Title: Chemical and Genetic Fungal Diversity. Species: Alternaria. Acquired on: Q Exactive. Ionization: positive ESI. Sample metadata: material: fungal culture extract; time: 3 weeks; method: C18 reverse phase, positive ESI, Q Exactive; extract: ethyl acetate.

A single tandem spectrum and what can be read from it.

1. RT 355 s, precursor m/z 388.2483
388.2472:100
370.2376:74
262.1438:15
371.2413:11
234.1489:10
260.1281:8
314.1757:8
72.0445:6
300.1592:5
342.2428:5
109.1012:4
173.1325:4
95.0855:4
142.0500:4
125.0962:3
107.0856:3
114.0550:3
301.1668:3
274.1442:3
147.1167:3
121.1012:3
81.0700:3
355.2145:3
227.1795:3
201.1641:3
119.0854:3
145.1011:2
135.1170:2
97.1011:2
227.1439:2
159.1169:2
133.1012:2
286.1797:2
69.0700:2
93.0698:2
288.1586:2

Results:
1 (388.2483): Likely formula C23H33NO4 ([M+H]+, ion C23H34NO4+).
Assigned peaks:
- 72.0445 = C3H6NO+
- 95.0855 = C7H11+
- 107.0856 = C8H11+
- 109.1012 = C8H13+
- 114.0550 = C5H8NO2+
- 125.0962 = C8H13O+
- 142.0500 = C6H8NO3+
- 173.1325 = C13H17+
- 234.1489 = C14H20NO2+
- 260.1281 = C15H18NO3+
- 262.1438 = C15H20NO3+
- 274.1442 = C16H20NO3+
- 300.1592 = C18H22NO3+ (loss of C5H12O)
- 314.1757 = C19H24NO3+ (loss of C4H10O)
- 342.2428 = C22H32NO2+ (loss of CH2O2)
- 370.2376 = C23H32NO3+ (loss of H2O)
- 388.2472 = C23H34NO4+ (precursor)
